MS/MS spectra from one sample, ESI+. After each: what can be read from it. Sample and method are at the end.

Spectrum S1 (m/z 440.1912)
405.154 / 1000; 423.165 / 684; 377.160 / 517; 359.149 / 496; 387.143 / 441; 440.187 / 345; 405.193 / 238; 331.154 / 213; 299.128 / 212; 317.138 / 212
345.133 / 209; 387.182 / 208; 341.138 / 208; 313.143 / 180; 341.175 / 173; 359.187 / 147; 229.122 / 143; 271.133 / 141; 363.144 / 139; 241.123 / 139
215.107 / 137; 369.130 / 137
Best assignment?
The ion is C21H30NO9+. Confidence 1.00. It comes off at 312 s.
Fragment ions: 423.165 = C21H27O9+ (NH3 lost) | 405.154 = C21H25O8+ (H2O + NH3 lost) | 387.143 = C21H23O7+ (2 H2O + NH3 lost) | 377.160 = C20H25O7+ (CH5NO2 lost) | 363.144 = C19H23O7+ (C2H7NO2 lost) | 359.149 = C20H23O6+ (CH7NO3 lost) | 345.133 = C19H21O6+ (C2H9NO3 lost) | 341.138 = C20H21O5+ (CH9NO4 lost) | 331.154 = C19H23O5+ | 317.138 = C18H21O5+ | 313.143 = C19H21O4+ | 299.128 = C18H19O4+ | 271.133 = C17H19O3+ | 241.123 = C16H17O2+ | 229.122 = C15H17O2+ | 215.107 = C14H15O2+

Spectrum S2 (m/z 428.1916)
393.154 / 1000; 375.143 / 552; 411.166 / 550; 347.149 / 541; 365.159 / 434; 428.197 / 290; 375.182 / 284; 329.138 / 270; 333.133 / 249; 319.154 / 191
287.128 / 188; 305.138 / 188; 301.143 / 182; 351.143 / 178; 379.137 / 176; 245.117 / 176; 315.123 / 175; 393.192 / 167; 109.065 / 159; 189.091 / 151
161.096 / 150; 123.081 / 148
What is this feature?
Likely formula C20H26O9 ([M+NH4]+, ion C20H30NO9+). Confidence 0.96. It comes off at 312 s.
Fragment ions: 428.197 = C20H30NO9+ (precursor) | 411.166 = C20H27O9+ (NH3 lost) | 393.154 = C20H25O8+ (H2O + NH3 lost) | 375.143 = C20H23O7+ (2 H2O + NH3 lost) | 365.159 = C19H25O7+ (CH5NO2 lost) | 351.143 = C18H23O7+ (C2H7NO2 lost) | 347.149 = C19H23O6+ (CH7NO3 lost) | 333.133 = C18H21O6+ (C2H9NO3 lost) | 329.138 = C19H21O5+ (CH9NO4 lost) | 319.154 = C18H23O5+ | 315.123 = C18H19O5+ | 305.138 = C17H21O5+ | 301.143 = C18H21O4+ | 287.128 = C17H19O4+ | 245.117 = C15H17O3+ | 189.091 = C12H13O2+ | 109.065 = C7H9O+

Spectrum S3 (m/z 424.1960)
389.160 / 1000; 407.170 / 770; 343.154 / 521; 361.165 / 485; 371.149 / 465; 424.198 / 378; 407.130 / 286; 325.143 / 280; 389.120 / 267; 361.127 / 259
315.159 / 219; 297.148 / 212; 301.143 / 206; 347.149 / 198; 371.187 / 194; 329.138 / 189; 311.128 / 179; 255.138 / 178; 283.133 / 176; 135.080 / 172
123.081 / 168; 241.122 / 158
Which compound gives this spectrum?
Likely formula C21H26O8 ([M+NH4]+, ion C21H30NO8+). Confidence 0.95. It comes off at 312 s.
Fragment ions: 424.198 = C21H30NO8+ (precursor) | 407.170 = C21H27O8+ (NH3 lost) | 389.160 = C21H25O7+ (H2O + NH3 lost) | 371.149 = C21H23O6+ (2 H2O + NH3 lost) | 361.165 = C20H25O6+ (CH5NO2 lost) | 347.149 = C19H23O6+ (C2H7NO2 lost) | 343.154 = C20H23O5+ (CH7NO3 lost) | 329.138 = C19H21O5+ (C2H9NO3 lost) | 325.143 = C20H21O4+ (CH9NO4 lost) | 315.159 = C19H23O4+ | 311.128 = C19H19O4+ | 301.143 = C18H21O4+ | 297.148 = C19H21O3+ | 283.133 = C18H19O3+ | 255.138 = C17H19O2+ | 241.122 = C16H17O2+

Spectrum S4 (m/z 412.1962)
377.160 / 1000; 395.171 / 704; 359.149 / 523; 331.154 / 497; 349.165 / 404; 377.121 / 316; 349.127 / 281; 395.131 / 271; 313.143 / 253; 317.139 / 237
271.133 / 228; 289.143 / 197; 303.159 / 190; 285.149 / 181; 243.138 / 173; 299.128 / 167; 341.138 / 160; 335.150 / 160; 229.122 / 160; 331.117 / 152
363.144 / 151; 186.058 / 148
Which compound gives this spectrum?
Likely formula C20H26O8 ([M+NH4]+, ion C20H30NO8+). Confidence 0.95. It comes off at 313 s.
Fragment ions: 395.171 = C20H27O8+ (NH3 lost) | 377.160 = C20H25O7+ (H2O + NH3 lost) | 363.144 = C19H23O7+ (CH7NO lost) | 359.149 = C20H23O6+ (2 H2O + NH3 lost) | 349.165 = C19H25O6+ (CH5NO2 lost) | 349.127 = C18H21O7+ (C2H9NO lost) | 341.138 = C20H21O5+ (H9NO3 lost) | 335.150 = C18H23O6+ (C2H7NO2 lost) | 331.154 = C19H23O5+ (CH7NO3 lost) | 331.117 = C18H19O6+ (C2H11NO2 lost) | 317.139 = C18H21O5+ (C2H9NO3 lost) | 313.143 = C19H21O4+ (CH9NO4 lost) | 303.159 = C18H23O4+ | 299.128 = C18H19O4+ | 289.143 = C17H21O4+ | 285.149 = C18H21O3+ | 271.133 = C17H19O3+ | 243.138 = C16H19O2+ | 229.122 = C15H17O2+

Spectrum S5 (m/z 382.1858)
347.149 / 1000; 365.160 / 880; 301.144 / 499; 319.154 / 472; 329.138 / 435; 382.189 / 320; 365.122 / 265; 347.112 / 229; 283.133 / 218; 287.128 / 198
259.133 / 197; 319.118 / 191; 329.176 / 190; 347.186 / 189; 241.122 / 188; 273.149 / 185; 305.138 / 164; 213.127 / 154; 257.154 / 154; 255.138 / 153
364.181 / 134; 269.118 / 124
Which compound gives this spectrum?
Likely formula C19H24O7 ([M+NH4]+, ion C19H28NO7+). Confidence 0.97. It comes off at 313 s.
Fragment ions: 382.189 = C19H28NO7+ (precursor) | 365.160 = C19H25O7+ (NH3 lost) | 347.149 = C19H23O6+ (H2O + NH3 lost) | 329.138 = C19H21O5+ (2 H2O + NH3 lost) | 319.154 = C18H23O5+ (CH5NO2 lost) | 319.118 = C17H19O6+ (C2H9NO lost) | 305.138 = C17H21O5+ (C2H7NO2 lost) | 301.144 = C18H21O4+ (CH7NO3 lost) | 287.128 = C17H19O4+ (C2H9NO3 lost) | 283.133 = C18H19O3+ (CH9NO4 lost) | 273.149 = C17H21O3+ | 269.118 = C17H17O3+ | 259.133 = C16H19O3+ | 257.154 = C17H21O2+ | 255.138 = C17H19O2+ | 241.122 = C16H17O2+ | 213.127 = C15H17O+

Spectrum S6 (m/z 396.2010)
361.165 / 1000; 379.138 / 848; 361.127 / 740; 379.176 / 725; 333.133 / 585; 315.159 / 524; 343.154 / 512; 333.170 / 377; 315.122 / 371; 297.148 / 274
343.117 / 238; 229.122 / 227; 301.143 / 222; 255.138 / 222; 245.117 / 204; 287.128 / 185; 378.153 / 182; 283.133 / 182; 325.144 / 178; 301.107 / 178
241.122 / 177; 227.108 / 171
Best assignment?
Likely formula C20H26O7 ([M+NH4]+, ion C20H30NO7+). Confidence 0.98. It comes off at 314 s.
Fragment ions: 379.176 = C20H27O7+ (NH3 lost) | 361.165 = C20H25O6+ (H2O + NH3 lost) | 343.154 = C20H23O5+ (2 H2O + NH3 lost) | 333.170 = C19H25O5+ (CH5NO2 lost) | 333.133 = C18H21O6+ (C2H9NO lost) | 325.144 = C20H21O4+ (H9NO3 lost) | 315.159 = C19H23O4+ (CH7NO3 lost) | 315.122 = C18H19O5+ (C2H11NO2 lost) | 301.143 = C18H21O4+ (C2H9NO3 lost) | 301.107 = C17H17O5+ (C3H13NO2 lost) | 297.148 = C19H21O3+ (CH9NO4 lost) | 287.128 = C17H19O4+ | 283.133 = C18H19O3+ | 255.138 = C17H19O2+ | 245.117 = C15H17O3+ | 229.122 = C15H17O2+

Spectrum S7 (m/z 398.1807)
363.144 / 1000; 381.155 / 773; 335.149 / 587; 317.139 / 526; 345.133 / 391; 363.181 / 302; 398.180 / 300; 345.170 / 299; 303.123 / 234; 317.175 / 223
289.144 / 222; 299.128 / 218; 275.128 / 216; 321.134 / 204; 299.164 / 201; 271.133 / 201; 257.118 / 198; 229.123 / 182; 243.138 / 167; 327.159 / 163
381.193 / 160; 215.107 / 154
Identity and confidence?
Likely formula C19H24O8 ([M+NH4]+, ion C19H28NO8+). Confidence 0.97. It comes off at 315 s.
Fragment ions: 398.180 = C19H28NO8+ (precursor) | 381.155 = C19H25O8+ (NH3 lost) | 363.144 = C19H23O7+ (H2O + NH3 lost) | 345.133 = C19H21O6+ (2 H2O + NH3 lost) | 335.149 = C18H23O6+ (CH5NO2 lost) | 321.134 = C17H21O6+ (C2H7NO2 lost) | 317.139 = C18H21O5+ (CH7NO3 lost) | 303.123 = C17H19O5+ (C2H9NO3 lost) | 299.128 = C18H19O4+ (CH9NO4 lost) | 289.144 = C17H21O4+ | 275.128 = C16H19O4+ | 271.133 = C17H19O3+ | 257.118 = C16H17O3+ | 243.138 = C16H19O2+ | 229.123 = C15H17O2+ | 215.107 = C14H15O2+

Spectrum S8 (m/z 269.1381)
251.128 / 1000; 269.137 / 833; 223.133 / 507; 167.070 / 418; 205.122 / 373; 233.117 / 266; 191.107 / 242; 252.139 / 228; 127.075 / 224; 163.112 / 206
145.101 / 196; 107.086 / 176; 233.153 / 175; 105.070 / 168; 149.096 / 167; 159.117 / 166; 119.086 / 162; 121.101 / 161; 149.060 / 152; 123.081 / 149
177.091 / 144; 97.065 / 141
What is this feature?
Likely formula C14H20O5 ([M+H]+, ion C14H21O5+). Confidence 0.87. It comes off at 316 s.
Fragment ions: 269.137 = C14H21O5+ (precursor) | 251.128 = C14H19O4+ (H2O lost) | 233.117 = C14H17O3+ (2 H2O lost) | 223.133 = C13H19O3+ (CH2O2 lost) | 205.122 = C13H17O2+ (CH2O2 + H2O lost) | 191.107 = C12H15O2+ (C2H6O3 lost) | 177.091 = C11H13O2+ (C3H8O3 lost) | 167.070 = C9H11O3+ | 163.112 = C11H15O+ | 149.060 = C9H9O2+ | 127.075 = C7H11O2+ | 119.086 = C9H11+ | 107.086 = C8H11+ | 105.070 = C8H9+ | 97.065 = C6H9O+

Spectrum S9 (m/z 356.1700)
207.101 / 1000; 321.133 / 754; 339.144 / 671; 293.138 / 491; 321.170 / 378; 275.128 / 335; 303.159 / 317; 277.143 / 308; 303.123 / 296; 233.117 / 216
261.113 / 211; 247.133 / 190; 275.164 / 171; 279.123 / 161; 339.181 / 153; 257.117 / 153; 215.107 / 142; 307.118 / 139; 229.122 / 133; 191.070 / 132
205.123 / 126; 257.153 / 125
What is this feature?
Likely formula C17H22O7 ([M+NH4]+, ion C17H26NO7+). Confidence 0.98. It comes off at 316 s.
Fragment ions: 339.144 = C17H23O7+ (NH3 lost) | 321.133 = C17H21O6+ (H2O + NH3 lost) | 307.118 = C16H19O6+ (CH7NO lost) | 303.123 = C17H19O5+ (2 H2O + NH3 lost) | 293.138 = C16H21O5+ (CH5NO2 lost) | 279.123 = C15H19O5+ (C2H7NO2 lost) | 277.143 = C16H21O4+ (CH5NO3 lost) | 275.128 = C16H19O4+ (CH7NO3 lost) | 261.113 = C15H17O4+ (C2H9NO3 lost) | 257.117 = C16H17O3+ (CH9NO4 lost) | 247.133 = C15H19O3+ | 233.117 = C14H17O3+ | 229.122 = C15H17O2+ | 215.107 = C14H15O2+ | 207.101 = C12H15O3+ | 205.123 = C13H17O2+ | 191.070 = C11H11O3+

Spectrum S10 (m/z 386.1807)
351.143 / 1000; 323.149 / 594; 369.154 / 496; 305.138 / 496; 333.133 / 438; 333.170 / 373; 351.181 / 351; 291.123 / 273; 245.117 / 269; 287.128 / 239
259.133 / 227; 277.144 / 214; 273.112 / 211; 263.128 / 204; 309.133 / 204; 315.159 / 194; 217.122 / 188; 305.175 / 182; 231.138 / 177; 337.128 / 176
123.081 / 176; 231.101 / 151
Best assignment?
Likely formula C18H24O8 ([M+NH4]+, ion C18H28NO8+). Confidence 0.96. It comes off at 316 s.
Fragment ions: 369.154 = C18H25O8+ (NH3 lost) | 351.143 = C18H23O7+ (H2O + NH3 lost) | 337.128 = C17H21O7+ (CH7NO lost) | 333.133 = C18H21O6+ (2 H2O + NH3 lost) | 323.149 = C17H23O6+ (CH5NO2 lost) | 309.133 = C16H21O6+ (C2H7NO2 lost) | 305.138 = C17H21O5+ (CH7NO3 lost) | 291.123 = C16H19O5+ (C2H9NO3 lost) | 287.128 = C17H19O4+ (CH9NO4 lost) | 277.144 = C16H21O4+ | 273.112 = C16H17O4+ | 263.128 = C15H19O4+ | 259.133 = C16H19O3+ | 245.117 = C15H17O3+ | 231.138 = C15H19O2+ | 217.122 = C14H17O2+

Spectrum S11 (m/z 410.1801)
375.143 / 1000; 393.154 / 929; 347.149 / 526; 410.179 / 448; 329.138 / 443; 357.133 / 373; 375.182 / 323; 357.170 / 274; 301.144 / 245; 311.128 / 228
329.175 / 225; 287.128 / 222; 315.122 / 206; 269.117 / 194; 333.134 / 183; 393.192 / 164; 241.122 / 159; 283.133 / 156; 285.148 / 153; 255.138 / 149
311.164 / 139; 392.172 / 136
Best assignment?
The ion is C20H28NO8+. Confidence 1.00. It comes off at 317 s.
Fragment ions: 410.179 = C20H28NO8+ (precursor) | 393.154 = C20H25O8+ (NH3 lost) | 392.172 = C20H26NO7+ (H2O lost) | 375.143 = C20H23O7+ (H2O + NH3 lost) | 357.133 = C20H21O6+ (2 H2O + NH3 lost) | 347.149 = C19H23O6+ (CH5NO2 lost) | 333.134 = C18H21O6+ (C2H7NO2 lost) | 329.138 = C19H21O5+ (CH7NO3 lost) | 315.122 = C18H19O5+ (C2H9NO3 lost) | 311.128 = C19H19O4+ (CH9NO4 lost) | 301.144 = C18H21O4+ | 287.128 = C17H19O4+ | 285.148 = C18H21O3+ | 283.133 = C18H19O3+ | 269.117 = C17H17O3+ | 255.138 = C17H19O2+ | 241.122 = C16H17O2+

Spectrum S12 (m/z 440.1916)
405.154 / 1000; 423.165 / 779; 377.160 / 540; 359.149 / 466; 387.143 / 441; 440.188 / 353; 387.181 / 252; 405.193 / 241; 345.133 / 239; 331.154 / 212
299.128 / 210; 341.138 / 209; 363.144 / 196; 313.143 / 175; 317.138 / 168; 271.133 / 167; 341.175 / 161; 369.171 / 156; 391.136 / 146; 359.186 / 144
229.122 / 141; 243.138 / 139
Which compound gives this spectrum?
Likely formula C21H26O9 ([M+NH4]+, ion C21H30NO9+). Confidence 0.97. It comes off at 318 s.
Fragment ions: 440.188 = C21H30NO9+ (precursor) | 423.165 = C21H27O9+ (NH3 lost) | 405.154 = C21H25O8+ (H2O + NH3 lost) | 387.143 = C21H23O7+ (2 H2O + NH3 lost) | 377.160 = C20H25O7+ (CH5NO2 lost) | 363.144 = C19H23O7+ (C2H7NO2 lost) | 359.149 = C20H23O6+ (CH7NO3 lost) | 345.133 = C19H21O6+ (C2H9NO3 lost) | 341.138 = C20H21O5+ (CH9NO4 lost) | 331.154 = C19H23O5+ | 317.138 = C18H21O5+ | 313.143 = C19H21O4+ | 299.128 = C18H19O4+ | 271.133 = C17H19O3+ | 243.138 = C16H19O2+ | 229.122 = C15H17O2+

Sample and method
Source given for the study: environmental samples
Instrument: Q Exactive
Preparation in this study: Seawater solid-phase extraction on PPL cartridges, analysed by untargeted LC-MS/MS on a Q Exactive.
Material: coastal sea water DOM
Extract: PPL solid-phase extraction
Data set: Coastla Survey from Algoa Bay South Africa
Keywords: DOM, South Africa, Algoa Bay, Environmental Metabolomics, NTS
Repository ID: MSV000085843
